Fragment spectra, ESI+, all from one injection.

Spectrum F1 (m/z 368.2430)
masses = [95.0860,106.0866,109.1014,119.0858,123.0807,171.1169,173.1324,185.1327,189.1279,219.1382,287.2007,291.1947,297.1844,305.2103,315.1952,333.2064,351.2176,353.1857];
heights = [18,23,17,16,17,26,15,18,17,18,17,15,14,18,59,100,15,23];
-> The ion is C20H34NO5+. Retention 590 s.
Assigned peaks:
  351.2176: C20H31O5+ (loss of NH3)
  333.2064: C20H29O4+ (loss of H2O + NH3)
  287.2007: C19H27O2+ (loss of CH7NO3)
  219.1382: C14H19O2+
  189.1279: C13H17O+
  185.1327: C14H17+
  173.1324: C13H17+
  171.1169: C13H15+
  123.0807: C8H11O+
  119.0858: C9H11+
  109.1014: C8H13+
  95.0860: C7H11+

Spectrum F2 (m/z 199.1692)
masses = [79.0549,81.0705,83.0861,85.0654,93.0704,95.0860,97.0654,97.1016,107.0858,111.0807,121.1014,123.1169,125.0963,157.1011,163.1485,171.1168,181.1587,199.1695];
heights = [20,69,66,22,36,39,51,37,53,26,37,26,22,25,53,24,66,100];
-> C12H23O2+; most likely C12H22O2 as [M+H]+. No structure assigned. Retention 593 s.
Assigned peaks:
  199.1695: C12H23O2+ (precursor)
  181.1587: C12H21O+ (loss of H2O)
  163.1485: C12H19+ (loss of 2 H2O)
  125.0963: C8H13O+ (loss of C4H10O)
  123.1169: C9H15+ (loss of C3H8O2)
  121.1014: C9H13+ (loss of C3H10O2)
  111.0807: C7H11O+ (loss of C5H12O)
  107.0858: C8H11+ (loss of C4H12O2)
  97.1016: C7H13+
  97.0654: C6H9O+
  95.0860: C7H11+
  93.0704: C7H9+
  85.0654: C5H9O+
  83.0861: C6H11+
  81.0705: C6H9+
  79.0549: C6H7+

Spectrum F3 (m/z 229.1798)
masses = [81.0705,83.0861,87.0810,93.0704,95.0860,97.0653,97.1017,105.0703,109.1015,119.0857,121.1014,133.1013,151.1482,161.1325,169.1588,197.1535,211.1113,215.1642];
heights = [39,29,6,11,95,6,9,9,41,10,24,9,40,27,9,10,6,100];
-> C13H25O3+; most likely C13H24O3 as [M+H]+. No structure assigned. Likely class: Fatty Acyls. Retention 593 s.
Assigned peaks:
  215.1642: C12H23O3+ (loss of CH2)
  197.1535: C12H21O2+ (loss of CH4O)
  169.1588: C11H21O+ (loss of C2H4O2)
  161.1325: C12H17+ (loss of CH8O3)
  151.1482: C11H19+ (loss of C2H6O3)
  121.1014: C9H13+
  119.0857: C9H11+
  109.1015: C8H13+
  105.0703: C8H9+
  97.1017: C7H13+
  97.0653: C6H9O+
  95.0860: C7H11+
  93.0704: C7H9+
  87.0810: C5H11O+
  83.0861: C6H11+
  81.0705: C6H9+

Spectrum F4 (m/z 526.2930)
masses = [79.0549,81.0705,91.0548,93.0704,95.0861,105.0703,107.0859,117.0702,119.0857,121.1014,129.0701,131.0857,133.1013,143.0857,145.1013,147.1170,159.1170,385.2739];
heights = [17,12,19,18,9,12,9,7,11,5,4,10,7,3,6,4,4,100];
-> [M+H]+ of LPE 22:6, C27H44NO7P (rule-based lipid annotation). The chain is known only by its carbons and double bonds. Retention 594 s.
Assigned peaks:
  385.2739: C25H37O3+
  159.1170: C12H15+
  131.0857: C10H11+
  129.0701: C10H9+
  121.1014: C9H13+
  119.0857: C9H11+
  117.0702: C9H9+
  107.0859: C8H11+
  105.0703: C8H9+
  95.0861: C7H11+
  93.0704: C7H9+
  91.0548: C7H7+
  81.0705: C6H9+
  79.0549: C6H7+

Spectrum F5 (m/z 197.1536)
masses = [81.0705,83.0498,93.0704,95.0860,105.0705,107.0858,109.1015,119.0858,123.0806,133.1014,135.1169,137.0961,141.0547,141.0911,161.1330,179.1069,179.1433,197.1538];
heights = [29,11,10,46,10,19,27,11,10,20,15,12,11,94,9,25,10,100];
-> The ion is C12H21O2+. Retention 595 s.
Assigned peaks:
  197.1538: C12H21O2+ (precursor)
  179.1433: C12H19O+ (loss of H2O)
  161.1330: C12H17+ (loss of 2 H2O)
  141.0911: C8H13O2+ (loss of C4H8)
  137.0961: C9H13O+ (loss of C3H8O)
  135.1169: C10H15+ (loss of C2H6O2)
  123.0806: C8H11O+ (loss of C4H10O)
  119.0858: C9H11+ (loss of C3H10O2)
  109.1015: C8H13+ (loss of C4H8O2)
  107.0858: C8H11+ (loss of C4H10O2)
  105.0705: C8H9+ (loss of C4H12O2)
  95.0860: C7H11+
  93.0704: C7H9+
  83.0498: C5H7O+
  81.0705: C6H9+

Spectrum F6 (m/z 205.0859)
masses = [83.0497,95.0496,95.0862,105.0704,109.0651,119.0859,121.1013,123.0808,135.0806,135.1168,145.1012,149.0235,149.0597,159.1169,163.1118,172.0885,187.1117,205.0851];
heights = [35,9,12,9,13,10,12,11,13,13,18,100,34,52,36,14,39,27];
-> The ion is C12H13O3+. Retention 597 s.
Assigned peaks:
  205.0851: C12H13O3+ (precursor)
  149.0597: C9H9O2+ (loss of C3H4O)
  149.0235: C8H5O3+ (loss of C4H8)
  135.0806: C9H11O+ (loss of C3H2O2)
  123.0808: C8H11O+ (loss of C4H2O2)
  121.1013: C9H13+ (loss of C3O3)
  119.0859: C9H11+ (loss of C3H2O3)
  109.0651: C7H9O+ (loss of C5H4O2)
  105.0704: C8H9+
  95.0496: C6H7O+
  83.0497: C5H7O+

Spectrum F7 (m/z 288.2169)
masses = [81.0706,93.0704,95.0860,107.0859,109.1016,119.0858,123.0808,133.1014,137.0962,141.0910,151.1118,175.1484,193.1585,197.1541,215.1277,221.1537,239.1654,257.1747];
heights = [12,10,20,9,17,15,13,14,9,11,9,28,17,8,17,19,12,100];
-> C15H30NO4+; most likely C15H26O4 as [M+NH4]+. No structure assigned. Retention 599 s.
Assigned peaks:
  257.1747: C14H25O4+ (loss of CH5N)
  239.1654: C14H23O3+ (loss of CH7NO)
  221.1537: C14H21O2+ (loss of CH9NO2)
  215.1277: C11H19O4+ (loss of C4H11N)
  197.1541: C12H21O2+ (loss of C3H9NO2)
  193.1585: C13H21O+ (loss of C2H9NO3)
  175.1484: C13H19+
  151.1118: C10H15O+
  141.0910: C8H13O2+
  137.0962: C9H13O+
  123.0808: C8H11O+
  119.0858: C9H11+
  109.1016: C8H13+
  107.0859: C8H11+
  95.0860: C7H11+
  93.0704: C7H9+
  81.0706: C6H9+

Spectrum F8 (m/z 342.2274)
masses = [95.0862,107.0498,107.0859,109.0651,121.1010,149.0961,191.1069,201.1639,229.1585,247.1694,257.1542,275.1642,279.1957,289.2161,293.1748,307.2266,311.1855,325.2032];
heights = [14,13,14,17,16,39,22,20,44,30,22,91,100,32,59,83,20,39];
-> C18H32NO5+; most likely C18H28O5 as [M+NH4]+. No structure assigned. Retention 599 s.
Assigned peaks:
  311.1855: C17H27O5+ (loss of CH5N)
  293.1748: C17H25O4+ (loss of CH7NO)
  279.1957: C17H27O3+ (loss of CH5NO2)
  275.1642: C17H23O3+ (loss of CH9NO2)
  257.1542: C17H21O2+ (loss of CH11NO3)
  247.1694: C16H23O2+ (loss of C2H9NO3)
  229.1585: C16H21O+
  201.1639: C15H21+
  149.0961: C10H13O+
  121.1010: C9H13+
  109.0651: C7H9O+
  107.0859: C8H11+
  107.0498: C7H7O+
  95.0862: C7H11+

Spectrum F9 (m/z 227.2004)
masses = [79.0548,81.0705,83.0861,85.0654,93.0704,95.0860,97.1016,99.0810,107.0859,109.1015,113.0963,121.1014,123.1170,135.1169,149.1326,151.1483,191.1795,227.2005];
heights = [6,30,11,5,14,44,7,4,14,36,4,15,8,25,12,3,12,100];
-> C14H27O2+; most likely C14H26O2 as [M+H]+. No structure assigned. Retention 602 s.
Assigned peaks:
  227.2005: C14H27O2+ (precursor)
  191.1795: C14H23+ (loss of 2 H2O)
  151.1483: C11H19+ (loss of C3H8O2)
  149.1326: C11H17+ (loss of C3H10O2)
  123.1170: C9H15+
  121.1014: C9H13+
  113.0963: C7H13O+
  109.1015: C8H13+
  107.0859: C8H11+
  99.0810: C6H11O+
  97.1016: C7H13+
  95.0860: C7H11+
  93.0704: C7H9+
  85.0654: C5H9O+
  83.0861: C6H11+
  81.0705: C6H9+
  79.0548: C6H7+
Structure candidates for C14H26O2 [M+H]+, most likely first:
  14-hydroxytetradec-9-en-2-one, CC(=O)CCCCCCC=CCCCCO (0.14)
  not listed (0.86)

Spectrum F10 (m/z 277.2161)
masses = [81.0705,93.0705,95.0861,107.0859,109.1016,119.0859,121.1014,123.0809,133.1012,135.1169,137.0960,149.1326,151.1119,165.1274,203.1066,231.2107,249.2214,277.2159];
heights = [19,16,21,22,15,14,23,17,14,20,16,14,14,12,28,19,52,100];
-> The ion is C18H29O2+. Retention 606 s.
Assigned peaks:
  277.2159: C18H29O2+ (precursor)
  249.2214: C17H29O+ (loss of CO)
  231.2107: C17H27+ (loss of CH2O2)
  165.1274: C11H17O+
  151.1119: C10H15O+
  149.1326: C11H17+
  137.0960: C9H13O+
  135.1169: C10H15+
  123.0809: C8H11O+
  121.1014: C9H13+
  119.0859: C9H11+
  109.1016: C8H13+
  107.0859: C8H11+
  95.0861: C7H11+
  93.0705: C7H9+
  81.0705: C6H9+

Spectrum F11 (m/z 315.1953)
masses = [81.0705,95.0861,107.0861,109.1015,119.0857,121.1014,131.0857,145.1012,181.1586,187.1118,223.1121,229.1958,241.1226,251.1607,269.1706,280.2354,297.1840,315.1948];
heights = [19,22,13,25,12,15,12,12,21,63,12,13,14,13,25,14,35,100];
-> The ion is C20H27O3+. Retention 609 s.
Assigned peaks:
  315.1948: C20H27O3+ (precursor)
  241.1226: C16H17O2+ (loss of C4H10O)
  229.1958: C17H25+ (loss of C3H2O3)
  187.1118: C13H15O+
  181.1586: C12H21O+
  131.0857: C10H11+
  121.1014: C9H13+
  119.0857: C9H11+
  109.1015: C8H13+
  107.0861: C8H11+
  95.0861: C7H11+
  81.0705: C6H9+
Structure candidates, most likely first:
  4-Oxoretinoic acid, CC(C=CC1=C(C)C(=O)CCC1(C)C)=CC=CC(C)=CC(=O)O as [M+H]+ (0.44)
  CC(C)(O)c1ccc2c(c1)C(O)CC1C(C)(C(=O)O)CCCC21C as [M+H-H2O]+ (0.04)
  not listed (0.52)

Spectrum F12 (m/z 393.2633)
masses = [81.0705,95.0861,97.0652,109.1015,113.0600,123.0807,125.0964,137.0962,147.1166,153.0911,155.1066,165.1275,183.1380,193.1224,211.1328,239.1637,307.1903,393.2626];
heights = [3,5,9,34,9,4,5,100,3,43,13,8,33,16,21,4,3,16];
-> The ion is C23H37O5+. Retention 609 s.
Assigned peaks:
  393.2626: C23H37O5+ (precursor)
  211.1328: C12H19O3+
  193.1224: C12H17O2+
  183.1380: C11H19O2+
  165.1275: C11H17O+
  155.1066: C9H15O2+
  153.0911: C9H13O2+
  137.0962: C9H13O+
  125.0964: C8H13O+
  113.0600: C6H9O2+
  109.1015: C8H13+
  97.0652: C6H9O+
  95.0861: C7H11+

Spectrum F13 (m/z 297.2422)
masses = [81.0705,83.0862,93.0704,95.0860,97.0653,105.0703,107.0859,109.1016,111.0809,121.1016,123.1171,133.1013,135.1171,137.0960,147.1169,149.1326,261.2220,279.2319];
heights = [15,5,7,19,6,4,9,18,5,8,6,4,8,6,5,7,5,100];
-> The ion is C18H33O3+. Retention 612 s.
Assigned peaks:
  279.2319: C18H31O2+ (loss of H2O)
  261.2220: C18H29O+ (loss of 2 H2O)
  149.1326: C11H17+
  147.1169: C11H15+
  137.0960: C9H13O+
  135.1171: C10H15+
  123.1171: C9H15+
  121.1016: C9H13+
  111.0809: C7H11O+
  109.1016: C8H13+
  107.0859: C8H11+
  105.0703: C8H9+
  97.0653: C6H9O+
  95.0860: C7H11+
  93.0704: C7H9+
  83.0862: C6H11+
  81.0705: C6H9+

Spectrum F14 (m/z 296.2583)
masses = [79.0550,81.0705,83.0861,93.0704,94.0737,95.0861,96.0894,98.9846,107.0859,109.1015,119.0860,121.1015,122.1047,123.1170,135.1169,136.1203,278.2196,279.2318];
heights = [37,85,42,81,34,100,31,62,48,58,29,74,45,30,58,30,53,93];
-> The ion is C18H34NO2+. Retention 614 s.
Assigned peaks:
  279.2318: C18H31O2+ (loss of NH3)
  135.1169: C10H15+
  123.1170: C9H15+
  121.1015: C9H13+
  119.0860: C9H11+
  109.1015: C8H13+
  107.0859: C8H11+
  95.0861: C7H11+
  93.0704: C7H9+
  83.0861: C6H11+
  81.0705: C6H9+
  79.0550: C6H7+

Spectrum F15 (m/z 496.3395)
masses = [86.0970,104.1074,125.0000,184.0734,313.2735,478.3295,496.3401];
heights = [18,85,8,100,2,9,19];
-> LPC 16:0, C24H50NO7P, [M+H]+; lysophosphatidylcholine by its class-specific fragments. Retention 616 s.
Assigned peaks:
  496.3401: C24H51NO7P+ (precursor)
  478.3295: C24H49NO6P+ (loss of H2O)
  184.0734: C5H15NO4P+
  125.0000: C2H6O4P+
  104.1074: C5H14NO+
  86.0970: C5H12N+

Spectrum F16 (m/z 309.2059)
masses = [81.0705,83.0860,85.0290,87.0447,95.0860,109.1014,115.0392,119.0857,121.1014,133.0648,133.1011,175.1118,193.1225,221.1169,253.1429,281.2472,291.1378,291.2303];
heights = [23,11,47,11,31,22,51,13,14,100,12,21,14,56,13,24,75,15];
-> The ion is C18H29O4+. Retention 617 s.
Assigned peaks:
  221.1169: C13H17O3+ (loss of C5H12O)
  193.1225: C12H17O2+
  175.1118: C12H15O+
  133.0648: C9H9O+
  121.1014: C9H13+
  119.0857: C9H11+
  115.0392: C5H7O3+
  109.1014: C8H13+
  95.0860: C7H11+
  87.0447: C4H7O2+
  85.0290: C4H5O2+
  83.0860: C6H11+
  81.0705: C6H9+

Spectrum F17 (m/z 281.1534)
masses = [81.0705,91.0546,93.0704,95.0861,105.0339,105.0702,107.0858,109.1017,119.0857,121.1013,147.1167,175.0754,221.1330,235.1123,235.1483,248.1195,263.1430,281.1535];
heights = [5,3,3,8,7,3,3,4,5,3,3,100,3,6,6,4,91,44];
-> C19H21O2+; most likely C19H20O2 as [M+H]+. No structure assigned. Retention 617 s.
Assigned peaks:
  281.1535: C19H21O2+ (precursor)
  263.1430: C19H19O+ (loss of H2O)
  235.1483: C18H19+ (loss of CH2O2)
  235.1123: C17H15O+ (loss of C2H6O)
  175.0754: C11H11O2+
  119.0857: C9H11+
  109.1017: C8H13+
  105.0339: C7H5O+
  95.0861: C7H11+
  81.0705: C6H9+

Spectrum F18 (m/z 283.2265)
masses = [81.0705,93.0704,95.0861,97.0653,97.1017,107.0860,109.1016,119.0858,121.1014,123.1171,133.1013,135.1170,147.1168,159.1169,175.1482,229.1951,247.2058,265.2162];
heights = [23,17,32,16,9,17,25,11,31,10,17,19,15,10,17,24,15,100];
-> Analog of FA 18:2;O; mass difference -14.0157, -CH2. Formula C17H30O3, [M+H]+. Suggests one CH2 fewer (demethylated form or lower homolog). The link is tentative. Retention 619 s.
Assigned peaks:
  265.2162: C17H29O2+ (loss of H2O)
  247.2058: C17H27O+ (loss of 2 H2O)
  229.1951: C17H25+ (loss of 3 H2O)
  147.1168: C11H15+
  135.1170: C10H15+
  123.1171: C9H15+
  121.1014: C9H13+
  119.0858: C9H11+
  109.1016: C8H13+
  107.0860: C8H11+
  97.1017: C7H13+
  97.0653: C6H9O+
  95.0861: C7H11+
  93.0704: C7H9+
  81.0705: C6H9+

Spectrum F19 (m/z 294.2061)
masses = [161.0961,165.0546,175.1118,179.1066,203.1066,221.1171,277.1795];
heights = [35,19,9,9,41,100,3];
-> The ion is C17H28NO3+. Retention 621 s.
Assigned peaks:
  221.1171: C13H17O3+ (loss of C4H11N)
  179.1066: C11H15O2+
  175.1118: C12H15O+
  165.0546: C9H9O3+
  161.0961: C11H13O+

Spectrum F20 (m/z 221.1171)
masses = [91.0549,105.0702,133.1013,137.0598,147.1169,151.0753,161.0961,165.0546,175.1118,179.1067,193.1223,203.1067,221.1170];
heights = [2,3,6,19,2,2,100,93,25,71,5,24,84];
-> The ion is C13H17O3+. Retention 621 s.
Assigned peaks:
  221.1170: C13H17O3+ (precursor)
  203.1067: C13H15O2+ (loss of H2O)
  193.1223: C12H17O2+ (loss of CO)
  179.1067: C11H15O2+ (loss of C2H2O)
  175.1118: C12H15O+ (loss of CH2O2)
  165.0546: C9H9O3+ (loss of C4H8)
  161.0961: C11H13O+ (loss of C2H4O2)
  137.0598: C8H9O2+ (loss of C5H8O)

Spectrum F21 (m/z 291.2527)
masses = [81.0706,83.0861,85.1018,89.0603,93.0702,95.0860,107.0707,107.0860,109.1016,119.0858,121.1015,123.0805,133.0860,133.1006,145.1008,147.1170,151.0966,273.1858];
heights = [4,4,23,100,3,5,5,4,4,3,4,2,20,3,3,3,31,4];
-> C16H35O4+; most likely C16H34O4 as [M+H]+. No structure assigned. Likely class: Organooxygen compounds. Retention 621 s.
Assigned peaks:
  151.0966: C6H15O4+
  109.1016: C8H13+
  107.0860: C8H11+
  107.0707: C4H11O3+
  95.0860: C7H11+
  85.1018: C6H13+
Structure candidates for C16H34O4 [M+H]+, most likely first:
  2-[2-(2-decoxyethoxy)ethoxy]ethanol, CCCCCCCCCCOCCOCCOCCO (0.30)
  2-[2-[2-(8-methylnonoxy)ethoxy]ethoxy]ethanol, CC(C)CCCCCCCOCCOCCOCCO (0.16)
  2-[2-[2-(7-methylnonoxy)ethoxy]ethoxy]ethanol, CCC(C)CCCCCCOCCOCCOCCO (0.06)
  2-[2-[2-(3-methylnonoxy)ethoxy]ethoxy]ethanol, CCCCCCC(C)CCOCCOCCOCCO (0.06)
  not listed (0.42)

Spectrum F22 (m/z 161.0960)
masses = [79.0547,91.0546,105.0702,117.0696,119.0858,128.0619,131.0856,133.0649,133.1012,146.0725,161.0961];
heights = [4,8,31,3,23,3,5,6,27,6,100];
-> The ion is C11H13O+. Retention 622 s.
Assigned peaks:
  161.0961: C11H13O+ (precursor)
  146.0725: C10H10O+•
  133.0649: C9H9O+ (loss of C2H4)
  131.0856: C10H11+ (loss of CH2O)
  128.0619: C10H8+•
  119.0858: C9H11+ (loss of C2H2O)
  117.0696: C9H9+ (loss of C2H4O)
  105.0702: C8H9+ (loss of C3H4O)
  91.0546: C7H7+ (loss of C4H6O)
  79.0547: C6H7+ (loss of C5H6O)

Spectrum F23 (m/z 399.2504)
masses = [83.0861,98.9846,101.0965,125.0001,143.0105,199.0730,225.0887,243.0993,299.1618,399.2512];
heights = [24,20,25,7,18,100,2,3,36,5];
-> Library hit: Tri(butoxyethyl)phosphate; C18H39O7P; [M+H]+; CCCCOCCOP(=O)(OCCOCCCC)OCCOCCCC. Retention 624 s.
Assigned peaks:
  399.2512: C18H40O7P+ (precursor)
  299.1618: C12H28O6P+
  243.0993: C8H20O6P+
  225.0887: C8H18O5P+
  199.0730: C6H16O5P+
  143.0105: C2H8O5P+
  125.0001: C2H6O4P+
  101.0965: C6H13O+
  98.9846: H4O4P+
  83.0861: C6H11+

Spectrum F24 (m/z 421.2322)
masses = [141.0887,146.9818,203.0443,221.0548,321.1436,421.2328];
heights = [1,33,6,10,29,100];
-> C18H39NaO7P+; most likely C18H39O7P as [M+Na]+. No structure assigned. Likely class: Organic phosphoric acids and derivatives. Retention 624 s.
Assigned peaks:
  421.2328: C18H39NaO7P+ (precursor)
  321.1436: C12H27NaO6P+
  221.0548: C6H15NaO5P+
  203.0443: C6H13NaO4P+
  146.9818: C2H5NaO4P+
  141.0887: C6H14NaO2+
Structure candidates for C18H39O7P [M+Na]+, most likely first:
  Tri(butoxyethyl)phosphate, CCCCOCCOP(=O)(OCCOCCCC)OCCOCCCC (0.17)
  not listed (0.83)

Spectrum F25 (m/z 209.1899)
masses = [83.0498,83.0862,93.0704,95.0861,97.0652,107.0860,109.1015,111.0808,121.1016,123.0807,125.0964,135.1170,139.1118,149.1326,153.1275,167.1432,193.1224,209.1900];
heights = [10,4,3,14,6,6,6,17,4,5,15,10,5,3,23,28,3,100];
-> The ion is C14H25O+. Likely class: Organooxygen compounds. Retention 626 s.
Assigned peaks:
  209.1900: C14H25O+ (precursor)
  167.1432: C11H19O+ (loss of C3H6)
  153.1275: C10H17O+ (loss of C4H8)
  149.1326: C11H17+ (loss of C3H8O)
  139.1118: C9H15O+ (loss of C5H10)
  135.1170: C10H15+ (loss of C4H10O)
  125.0964: C8H13O+ (loss of C6H12)
  123.0807: C8H11O+ (loss of C6H14)
  121.1016: C9H13+ (loss of C5H12O)
  111.0808: C7H11O+ (loss of C7H14)
  109.1015: C8H13+
  107.0860: C8H11+
  97.0652: C6H9O+
  95.0861: C7H11+
  93.0704: C7H9+
  83.0862: C6H11+
  83.0498: C5H7O+

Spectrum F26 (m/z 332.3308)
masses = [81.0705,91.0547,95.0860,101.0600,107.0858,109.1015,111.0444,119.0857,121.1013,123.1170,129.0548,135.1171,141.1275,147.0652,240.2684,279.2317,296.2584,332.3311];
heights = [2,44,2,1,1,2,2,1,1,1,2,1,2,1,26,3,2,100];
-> [M]+ of C23H42N: Benzyl-dimethyl-tetradecylammonium, CCCCCCCCCCCCCC[N+](C)(C)Cc1ccccc1, or an isomer much like it. Likely class: Benzene and substituted derivatives. Retention 628 s.
Assigned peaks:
  332.3311: C23H42N+ (precursor)
  240.2684: C16H34N+ (loss of C7H8)
  91.0547: C7H7+
  81.0705: C6H9+
Structure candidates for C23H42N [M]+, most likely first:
  Benzyl-dimethyl-tetradecylammonium, CCCCCCCCCCCCCC[N+](C)(C)Cc1ccccc1 (0.93)
  not listed (0.07)

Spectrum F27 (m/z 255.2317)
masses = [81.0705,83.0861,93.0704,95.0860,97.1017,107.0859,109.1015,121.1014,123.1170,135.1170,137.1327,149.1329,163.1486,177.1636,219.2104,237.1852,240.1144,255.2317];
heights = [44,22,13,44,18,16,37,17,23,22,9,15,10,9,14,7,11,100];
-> The ion is C16H31O2+. Retention 632 s.
Assigned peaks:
  255.2317: C16H31O2+ (precursor)
  177.1636: C13H21+ (loss of C3H10O2)
  137.1327: C10H17+
  135.1170: C10H15+
  123.1170: C9H15+
  121.1014: C9H13+
  109.1015: C8H13+
  107.0859: C8H11+
  97.1017: C7H13+
  95.0860: C7H11+
  93.0704: C7H9+
  83.0861: C6H11+
  81.0705: C6H9+

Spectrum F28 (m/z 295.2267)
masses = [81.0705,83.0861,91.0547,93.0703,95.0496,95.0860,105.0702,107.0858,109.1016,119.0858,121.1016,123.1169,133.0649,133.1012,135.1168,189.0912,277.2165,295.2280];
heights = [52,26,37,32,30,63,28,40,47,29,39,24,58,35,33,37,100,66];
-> The ion is C18H31O3+. Retention 636 s.
Assigned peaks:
  295.2280: C18H31O3+ (precursor)
  277.2165: C18H29O2+ (loss of H2O)
  135.1168: C10H15+
  133.0649: C9H9O+
  123.1169: C9H15+
  121.1016: C9H13+
  119.0858: C9H11+
  109.1016: C8H13+
  107.0858: C8H11+
  105.0702: C8H9+
  95.0860: C7H11+
  95.0496: C6H7O+
  93.0703: C7H9+
  91.0547: C7H7+
  83.0861: C6H11+
  81.0705: C6H9+

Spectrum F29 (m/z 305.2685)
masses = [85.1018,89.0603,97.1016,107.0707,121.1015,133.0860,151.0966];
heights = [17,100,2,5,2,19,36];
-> The ion is C17H37O4+. Likely class: Organooxygen compounds. Retention 639 s.
Assigned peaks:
  151.0966: C6H15O4+
  107.0707: C4H11O3+
  85.1018: C6H13+

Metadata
Source given for the study: environmental samples
Instrument: Q Exactive
Preparation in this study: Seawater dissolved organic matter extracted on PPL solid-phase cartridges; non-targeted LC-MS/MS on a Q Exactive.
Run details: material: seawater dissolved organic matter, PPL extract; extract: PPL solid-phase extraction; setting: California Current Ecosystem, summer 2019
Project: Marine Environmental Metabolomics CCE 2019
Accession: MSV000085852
